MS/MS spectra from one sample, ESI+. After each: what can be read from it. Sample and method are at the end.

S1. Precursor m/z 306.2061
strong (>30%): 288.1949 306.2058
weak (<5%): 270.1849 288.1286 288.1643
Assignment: Ion C18H28NO3+, likely [M+H]+ of C18H27NO3; structure open. Estimated probability 0.89. It comes off at 287 s.
Possible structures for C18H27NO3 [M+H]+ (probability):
  Preubetain E, CN1C(CCCCCC(=O)O)CC(O)C1Cc1ccccc1 0.10
  CCCCCC(O)C=CCNC(Cc1ccccc1)C(=O)O 0.03
  CC(CCC(=O)O)C1CCC2C3CCC(=O)NC3=CCC12C 0.03
  something else 0.84
Peak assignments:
  m/z 306.2058 C18H28NO3+ (precursor)
  m/z 288.1949 C18H26NO2+

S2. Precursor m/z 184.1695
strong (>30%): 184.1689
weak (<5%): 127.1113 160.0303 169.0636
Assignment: Ion formula C11H22NO+; adduct and structure open. Estimated probability 1.00. It comes off at 288 s.
Possible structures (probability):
  N-(2-hydroxypropyl)octanamide, CCCCCCCC(=O)NCC(C)O as [M+H-H2O]+ 0.05
  N-cyclopropyloctanamide, CCCCCCCC(=O)NC1CC1 as [M+H]+ 0.04
  N-(3-hydroxypropyl)octanamide, CCCCCCCC(=O)NCCCO as [M+H-H2O]+ (in silico) 0.03
  something else 0.88
Peak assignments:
  m/z 184.1689 C11H22NO+ (precursor)
  m/z 127.1113 C8H15O+

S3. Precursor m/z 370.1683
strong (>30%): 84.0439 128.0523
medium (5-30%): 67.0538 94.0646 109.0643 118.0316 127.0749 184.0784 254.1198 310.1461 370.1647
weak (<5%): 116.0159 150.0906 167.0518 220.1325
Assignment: Ion C18H28NO5S+, likely [M+H]+ of C18H27NO5S; structure open. Estimated probability 0.84. It comes off at 317 s.
Peak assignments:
  m/z 370.1647 C18H28NO5S+ (precursor)
  m/z 310.1461 C16H24NO3S+
  m/z 254.1198 C13H20NO2S+
  m/z 184.0784 C9H14NOS+
  m/z 128.0523 C6H10NS+
  m/z 127.0749 C7H11O2+
  m/z 118.0316 C4H8NOS+
  m/z 116.0159 C4H6NOS+
  m/z 109.0643 C7H9O+
  m/z 94.0646 C6H8N+
  m/z 84.0439 C4H6NO+
  m/z 67.0538 C5H7+

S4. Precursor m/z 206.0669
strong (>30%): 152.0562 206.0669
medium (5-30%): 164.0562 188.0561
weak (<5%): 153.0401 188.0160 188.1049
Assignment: Ion C8H8N5O2+, likely [M+H]+ of C8H7N5O2; structure open. Class: Imidazopyrimidines. Estimated probability 0.94. It comes off at 339 s.
Possible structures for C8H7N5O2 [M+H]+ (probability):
  N-(6-oxo-1,7-dihydropurin-2-yl)prop-2-enamide, C=CC(=O)Nc1nc2nc[nH]c2c(=O)[nH]1 0.10
  3-[(6-oxo-1,7-dihydropurin-2-yl)amino]prop-2-enal, O=CC=CNc1nc2nc[nH]c2c(=O)[nH]1 0.04
  something else 0.86
Peak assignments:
  m/z 206.0669 C8H8N5O2+ (precursor)
  m/z 188.0561 C8H6N5O+
  m/z 164.0562 C6H6N5O+
  m/z 153.0401 C5H5N4O2+
  m/z 152.0562 C5H6N5O+

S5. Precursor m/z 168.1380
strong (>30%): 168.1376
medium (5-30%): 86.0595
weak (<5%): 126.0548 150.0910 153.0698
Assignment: Ion formula C10H18NO+; adduct and structure open. Estimated probability 1.00. It comes off at 339 s.
Peak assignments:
  m/z 168.1376 C10H18NO+ (precursor)
  m/z 86.0595 C4H8NO+

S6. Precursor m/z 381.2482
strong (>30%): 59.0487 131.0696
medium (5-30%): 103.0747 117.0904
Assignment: Ion C18H37O8+, likely [M+H]+ of C18H36O8; structure open. Estimated probability 0.95. It comes off at 352 s.
Possible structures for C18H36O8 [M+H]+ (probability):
  CC(O)COC(C)COC(C)COC(C)COC(C)COC(C)C(=O)O (in silico) 0.18
  CC(O)COC(C)COC(C)COC(C)C(=O)OC(C)COC(C)CO 0.05
  CC(O)COC(C)COC(C)COC(C)COC(C)COCCC(=O)O 0.03
  something else 0.74
Peak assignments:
  m/z 131.0696 C6H11O3+
  m/z 117.0904 C6H13O2+
  m/z 103.0747 C5H11O2+
  m/z 59.0487 C3H7O+

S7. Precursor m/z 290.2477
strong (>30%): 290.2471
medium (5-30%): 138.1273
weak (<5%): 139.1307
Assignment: Ion formula C19H32NO+; adduct and structure open. Estimated probability 0.98. It comes off at 357 s.
Peak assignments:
  m/z 290.2471 C19H32NO+ (precursor)
  m/z 138.1273 C9H16N+

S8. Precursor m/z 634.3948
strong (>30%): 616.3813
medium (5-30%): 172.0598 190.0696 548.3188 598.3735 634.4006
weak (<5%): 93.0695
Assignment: Tentative composition C35H56NO9+. Estimated probability 0.84. It comes off at 372 s.
Peak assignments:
  m/z 616.3813 C35H54NO8+
  m/z 598.3735 C35H52NO7+
  m/z 548.3188 C30H46NO8+
  m/z 190.0696 C7H12NO5+
  m/z 172.0598 C7H10NO4+

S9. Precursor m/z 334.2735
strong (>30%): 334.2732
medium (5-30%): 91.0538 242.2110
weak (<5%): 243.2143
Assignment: Ion C21H36NO2+, likely [M]+ of C21H36NO2; structure open. Estimated probability 0.94. It comes off at 381 s.
Possible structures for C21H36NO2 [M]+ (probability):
  C[N+](C)(CCCCCCCCCCCC(=O)O)Cc1ccccc1 (in silico) 0.15
  benzyl-(2-decoxy-2-oxoethyl)-dimethylazanium, CCCCCCCCCCOC(=O)C[N+](C)(C)Cc1ccccc1 0.05
  something else 0.80
Peak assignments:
  m/z 334.2732 C21H36NO2+ (precursor)
  m/z 242.2110 C14H28NO2+
  m/z 91.0538 C7H7+

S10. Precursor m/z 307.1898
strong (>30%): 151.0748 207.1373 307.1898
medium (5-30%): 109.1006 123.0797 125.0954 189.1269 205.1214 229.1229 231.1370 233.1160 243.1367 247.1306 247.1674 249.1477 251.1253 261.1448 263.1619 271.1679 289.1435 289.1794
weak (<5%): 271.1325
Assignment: Ion formula C18H27O4+; adduct and structure open. Estimated probability 0.98. It comes off at 382 s.
Peak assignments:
  m/z 307.1898 C18H27O4+ (precursor)
  m/z 289.1794 C18H25O3+
  m/z 271.1679 C18H23O2+
  m/z 249.1477 C15H21O3+
  m/z 247.1674 C16H23O2+
  m/z 243.1367 C16H19O2+
  m/z 233.1160 C14H17O3+
  m/z 231.1370 C15H19O2+
  m/z 207.1373 C13H19O2+
  m/z 205.1214 C13H17O2+
  m/z 189.1269 C13H17O+
  m/z 151.0748 C9H11O2+
  m/z 125.0954 C8H13O+
  m/z 123.0797 C8H11O+
  m/z 109.1006 C8H13+

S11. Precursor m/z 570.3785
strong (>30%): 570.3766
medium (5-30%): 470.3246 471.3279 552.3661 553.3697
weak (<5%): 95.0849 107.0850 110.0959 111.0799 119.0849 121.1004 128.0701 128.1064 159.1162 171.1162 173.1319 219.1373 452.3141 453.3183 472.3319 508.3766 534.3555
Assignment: Ion formula C34H52NO6+; adduct and structure open. Estimated probability 0.93. It comes off at 383 s.
Peak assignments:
  m/z 570.3766 C34H52NO6+ (precursor)
  m/z 552.3661 C34H50NO5+
  m/z 534.3555 C34H48NO4+
  m/z 508.3766 C33H50NO3+
  m/z 470.3246 C29H44NO4+
  m/z 452.3141 C29H42NO3+
  m/z 219.1373 C14H19O2+
  m/z 173.1319 C13H17+
  m/z 171.1162 C13H15+
  m/z 159.1162 C12H15+
  m/z 128.1064 C7H14NO+
  m/z 128.0701 C6H10NO2+
  m/z 121.1004 C9H13+
  m/z 119.0849 C9H11+
  m/z 111.0799 C7H11O+
  m/z 110.0959 C7H12N+
  m/z 107.0850 C8H11+
  m/z 95.0849 C7H11+

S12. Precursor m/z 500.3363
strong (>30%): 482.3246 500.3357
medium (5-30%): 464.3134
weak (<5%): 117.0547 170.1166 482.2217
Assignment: Ion formula C30H46NO5+; adduct and structure open. Estimated probability 1.00. It comes off at 383 s.
Peak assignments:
  m/z 500.3357 C30H46NO5+ (precursor)
  m/z 482.3246 C30H44NO4+
  m/z 464.3134 C30H42NO3+
  m/z 170.1166 C9H16NO2+

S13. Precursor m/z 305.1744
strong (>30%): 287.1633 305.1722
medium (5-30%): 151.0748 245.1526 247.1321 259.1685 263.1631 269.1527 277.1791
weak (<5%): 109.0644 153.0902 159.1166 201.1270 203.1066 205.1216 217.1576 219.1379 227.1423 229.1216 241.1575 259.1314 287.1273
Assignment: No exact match. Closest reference: Terrecyclic Acid, C=C1C(=O)CC2C3CCC(C(=O)O)C12CC3(C)C ([M+H]+ 249.1485), shifted by +56.0262 (+C3H4O). So [M+H]+ of C18H24O4. The formula is firmer than the structure. It comes off at 394 s.
Peak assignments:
  m/z 305.1722 C18H25O4+ (precursor)
  m/z 287.1633 C18H23O3+
  m/z 277.1791 C17H25O3+
  m/z 269.1527 C18H21O2+
  m/z 263.1631 C16H23O3+
  m/z 259.1685 C17H23O2+
  m/z 245.1526 C16H21O2+
  m/z 241.1575 C17H21O+
  m/z 229.1216 C15H17O2+
  m/z 227.1423 C16H19O+
  m/z 217.1576 C15H21O+
  m/z 203.1066 C13H15O2+
  m/z 201.1270 C14H17O+
  m/z 159.1166 C12H15+
  m/z 153.0902 C9H13O2+
  m/z 151.0748 C9H11O2+
  m/z 109.0644 C7H9O+

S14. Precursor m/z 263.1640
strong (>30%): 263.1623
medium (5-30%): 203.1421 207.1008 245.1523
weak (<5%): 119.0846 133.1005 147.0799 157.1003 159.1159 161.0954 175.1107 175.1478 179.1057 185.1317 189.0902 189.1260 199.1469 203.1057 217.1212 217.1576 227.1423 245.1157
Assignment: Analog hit: Zerumbone epoxide | CC1=CCCC2(C)OC2CC(C)(C)C=CC1=O | [M+H]+ | delta +27.9949 | +CO. So [M+H]+ of C16H22O3. The link is tentative. It comes off at 398 s.
Peak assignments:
  m/z 263.1623 C16H23O3+ (precursor)
  m/z 245.1523 C16H21O2+
  m/z 227.1423 C16H19O+
  m/z 217.1576 C15H21O+
  m/z 217.1212 C14H17O2+
  m/z 207.1008 C12H15O3+
  m/z 203.1421 C14H19O+
  m/z 203.1057 C13H15O2+
  m/z 199.1469 C15H19+
  m/z 189.1260 C13H17O+
  m/z 189.0902 C12H13O2+
  m/z 179.1057 C11H15O2+
  m/z 175.1478 C13H19+
  m/z 175.1107 C12H15O+
  m/z 161.0954 C11H13O+
  m/z 159.1159 C12H15+
  m/z 157.1003 C12H13+
  m/z 147.0799 C10H11O+
  m/z 133.1005 C10H13+
  m/z 119.0846 C9H11+

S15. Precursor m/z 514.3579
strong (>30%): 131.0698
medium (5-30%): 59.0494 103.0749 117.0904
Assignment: Ion C24H52NO10+, likely [M+NH4]+ of C24H48O10; structure open. Estimated probability 0.98. It comes off at 431 s.
Possible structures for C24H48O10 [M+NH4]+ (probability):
  CC(O)COC(C)COC(C)COC(C)COC(C)COC(C)COC(C)COC(C)C(=O)O (in silico) 0.16
  CC(O)COC(C)COC(C)COC(C)C(=O)OC(C)COC(C)COC(C)COC(C)CO 0.08
  CC(O)COC(C)COC(C)COC(C)COC(C)COC(C)COC(C)COCCC(=O)O 0.04
  something else 0.72
Peak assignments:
  m/z 131.0698 C6H11O3+
  m/z 117.0904 C6H13O2+
  m/z 103.0749 C5H11O2+
  m/z 59.0494 C3H7O+

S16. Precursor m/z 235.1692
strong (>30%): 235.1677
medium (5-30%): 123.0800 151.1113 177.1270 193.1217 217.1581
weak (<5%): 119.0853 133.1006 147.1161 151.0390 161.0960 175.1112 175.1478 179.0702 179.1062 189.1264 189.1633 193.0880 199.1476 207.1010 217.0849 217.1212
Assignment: Ion formula C15H23O2+; adduct and structure open. Estimated probability 1.00. It comes off at 441 s.
Peak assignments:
  m/z 235.1677 C15H23O2+ (precursor)
  m/z 217.1581 C15H21O+
  m/z 199.1476 C15H19+
  m/z 193.1217 C12H17O2+
  m/z 189.1633 C14H21+
  m/z 189.1264 C13H17O+
  m/z 179.1062 C11H15O2+
  m/z 177.1270 C12H17O+
  m/z 175.1478 C13H19+
  m/z 175.1112 C12H15O+
  m/z 161.0960 C11H13O+
  m/z 151.1113 C10H15O+
  m/z 147.1161 C11H15+
  m/z 133.1006 C10H13+
  m/z 123.0800 C8H11O+
  m/z 119.0853 C9H11+

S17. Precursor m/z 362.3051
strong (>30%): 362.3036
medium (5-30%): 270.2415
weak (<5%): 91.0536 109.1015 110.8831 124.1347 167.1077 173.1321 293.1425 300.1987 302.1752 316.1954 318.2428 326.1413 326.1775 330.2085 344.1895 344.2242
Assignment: Ion formula C23H40NO2+; adduct and structure open. Estimated probability 0.96. It comes off at 441 s.
Possible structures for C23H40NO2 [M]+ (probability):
  Benzyl-(1-ethoxycarbonyl-undecyl)-dimethyl-ammonium, CCCCCCCCCCC(C(=O)OCC)[N+](C)(C)Cc1ccccc1 0.22
  something else 0.78
Peak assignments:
  m/z 362.3036 C23H40NO2+ (precursor)
  m/z 270.2415 C16H32NO2+
  m/z 173.1321 C13H17+
  m/z 109.1015 C8H13+
  m/z 91.0536 C7H7+

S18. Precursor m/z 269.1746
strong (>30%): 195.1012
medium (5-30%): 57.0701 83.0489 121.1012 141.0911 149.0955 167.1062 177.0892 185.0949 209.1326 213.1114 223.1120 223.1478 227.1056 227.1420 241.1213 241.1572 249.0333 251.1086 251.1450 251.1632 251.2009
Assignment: Ion formula C15H25O4+; adduct and structure open. Estimated probability 0.98. It comes off at 448 s.
Peak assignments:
  m/z 251.1632 C15H23O3+
  m/z 213.1114 C11H17O4+
  m/z 195.1012 C11H15O3+
  m/z 185.0949 C13H13O+
  m/z 167.1062 C10H15O2+
  m/z 149.0955 C10H13O+
  m/z 141.0911 C8H13O2+
  m/z 121.1012 C9H13+
  m/z 83.0489 C5H7O+
  m/z 57.0701 C4H9+

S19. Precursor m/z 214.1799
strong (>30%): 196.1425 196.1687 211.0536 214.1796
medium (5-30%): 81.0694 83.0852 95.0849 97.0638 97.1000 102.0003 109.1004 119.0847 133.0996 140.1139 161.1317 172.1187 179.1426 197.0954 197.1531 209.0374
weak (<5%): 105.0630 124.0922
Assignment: Ion formula C12H24NO2+; adduct and structure open. Estimated probability 0.99. It comes off at 453 s.
Possible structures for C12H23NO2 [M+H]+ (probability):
  12-aminododec-5-enoic acid, NCCCCCCC=CCCCC(=O)O 0.36
  something else 0.64
Peak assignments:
  m/z 214.1796 C12H24NO2+ (precursor)
  m/z 197.1531 C12H21O2+
  m/z 196.1687 C12H22NO+
  m/z 179.1426 C12H19O+
  m/z 161.1317 C12H17+
  m/z 119.0847 C9H11+
  m/z 109.1004 C8H13+
  m/z 97.1000 C7H13+
  m/z 97.0638 C6H9O+
  m/z 95.0849 C7H11+
  m/z 83.0852 C6H11+
  m/z 81.0694 C6H9+

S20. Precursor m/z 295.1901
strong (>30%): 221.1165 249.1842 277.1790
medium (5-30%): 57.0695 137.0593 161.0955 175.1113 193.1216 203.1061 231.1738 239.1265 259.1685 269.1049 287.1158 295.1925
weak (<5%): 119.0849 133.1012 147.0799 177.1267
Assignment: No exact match. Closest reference: 3,4-Dimethyl-5-pentyl-2-furanpropanoic acid, CCCCCc1oc(CCC(=O)O)c(C)c1C ([M+H]+ 239.1642), shifted by +56.0262 (+C3H4O). That gives C17H26O4 ([M+H]+). The scaffold is a hypothesis. It comes off at 456 s.
Peak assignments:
  m/z 295.1925 C17H27O4+ (precursor)
  m/z 277.1790 C17H25O3+
  m/z 259.1685 C17H23O2+
  m/z 249.1842 C16H25O2+
  m/z 231.1738 C16H23O+
  m/z 221.1165 C13H17O3+
  m/z 193.1216 C12H17O2+
  m/z 175.1113 C12H15O+
  m/z 161.0955 C11H13O+
  m/z 147.0799 C10H11O+
  m/z 133.1012 C10H13+
  m/z 119.0849 C9H11+
  m/z 57.0695 C4H9+

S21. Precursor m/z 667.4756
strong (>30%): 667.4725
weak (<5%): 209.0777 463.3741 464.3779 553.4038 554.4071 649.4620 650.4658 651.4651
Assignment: No confident match or formula. It comes off at 458 s.

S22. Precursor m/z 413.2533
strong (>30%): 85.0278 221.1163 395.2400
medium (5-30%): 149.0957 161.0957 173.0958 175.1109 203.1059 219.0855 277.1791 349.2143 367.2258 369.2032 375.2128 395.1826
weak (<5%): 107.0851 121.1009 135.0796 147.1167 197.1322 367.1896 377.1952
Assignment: Tentative composition C22H37O7+. Estimated probability 0.80. It comes off at 461 s.
Peak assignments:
  m/z 395.2400 C22H35O6+
  m/z 277.1791 C17H25O3+
  m/z 221.1163 C13H17O3+
  m/z 219.0855 C9H15O6+
  m/z 203.1059 C13H15O2+
  m/z 197.1322 C15H17+
  m/z 175.1109 C12H15O+
  m/z 173.0958 C12H13O+
  m/z 161.0957 C11H13O+
  m/z 149.0957 C10H13O+
  m/z 147.1167 C11H15+
  m/z 135.0796 C9H11O+
  m/z 121.1009 C9H13+
  m/z 107.0851 C8H11+
  m/z 85.0278 C4H5O2+

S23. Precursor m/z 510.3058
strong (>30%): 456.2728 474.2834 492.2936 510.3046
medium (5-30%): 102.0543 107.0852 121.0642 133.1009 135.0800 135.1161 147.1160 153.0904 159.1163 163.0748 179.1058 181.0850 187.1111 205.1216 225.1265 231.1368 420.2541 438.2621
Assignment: Ion formula C27H44NO8+; adduct and structure open. Estimated probability 1.00. It comes off at 463 s.
Peak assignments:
  m/z 510.3046 C27H44NO8+ (precursor)
  m/z 492.2936 C27H42NO7+
  m/z 474.2834 C27H40NO6+
  m/z 456.2728 C27H38NO5+
  m/z 438.2621 C27H36NO4+
  m/z 231.1368 C15H19O2+
  m/z 225.1265 C16H17O+
  m/z 205.1216 C13H17O2+
  m/z 187.1111 C13H15O+
  m/z 181.0850 C10H13O3+
  m/z 179.1058 C11H15O2+
  m/z 163.0748 C10H11O2+
  m/z 159.1163 C12H15+
  m/z 153.0904 C9H13O2+
  m/z 147.1160 C11H15+
  m/z 135.1161 C10H15+
  m/z 135.0800 C9H11O+
  m/z 133.1009 C10H13+
  m/z 121.0642 C8H9O+
  m/z 107.0852 C8H11+
  m/z 102.0543 C4H8NO2+

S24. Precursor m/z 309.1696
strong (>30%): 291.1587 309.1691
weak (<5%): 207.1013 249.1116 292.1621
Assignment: Ion C17H25O5+, likely [M+H]+ of C17H24O5; structure open. Estimated probability 0.96. It comes off at 478 s.
Possible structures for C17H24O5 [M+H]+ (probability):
  Cc1c(O)c(C(=O)CC(C)C)c(O)c(C(=O)CC(C)C)c1O 0.10
  1-(2,4,6-trihydroxy-3-methyl-5-pentanoylphenyl)pentan-1-one, CCCCC(=O)c1c(O)c(C)c(O)c(C(=O)CCCC)c1O 0.04
  something else 0.86
Peak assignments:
  m/z 309.1691 C17H25O5+ (precursor)
  m/z 291.1587 C17H23O4+
  m/z 249.1116 C14H17O4+
  m/z 207.1013 C12H15O3+

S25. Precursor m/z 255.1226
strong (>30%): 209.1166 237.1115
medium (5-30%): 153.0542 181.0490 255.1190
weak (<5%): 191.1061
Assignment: Ion C13H19O5+, likely [M+H]+ of C13H18O5; structure open. Estimated probability 0.95. It comes off at 484 s.
Possible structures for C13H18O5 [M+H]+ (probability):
  CC(=O)C(CC(=O)O)C1=C(O)CC(C)(C)CC1=O 0.26
  CC1(C)CC(=O)C(=C(O)CCCC(=O)O)C(=O)C1 0.22
  CC1(C)CC2(C)CC(=O)C1C(C(=O)O)C2C(=O)O 0.09
  something else 0.43
Peak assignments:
  m/z 255.1190 C13H19O5+ (precursor)
  m/z 237.1115 C13H17O4+
  m/z 209.1166 C12H17O3+
  m/z 191.1061 C12H15O2+
  m/z 181.0490 C9H9O4+
  m/z 153.0542 C8H9O3+

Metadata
Source given for the study: environmental samples
MS platform: LTQ Orbitrap Elite
Sample metadata: material: seawater or river water; setting: surf zone; method: LC-MS/MS positive mode, LTQ Orbitrap Elite; extract: PPL solid-phase extraction; latitude and longitude as deposited: 32.58 N, 117.13 W; site: Imperial Beach
Dataset: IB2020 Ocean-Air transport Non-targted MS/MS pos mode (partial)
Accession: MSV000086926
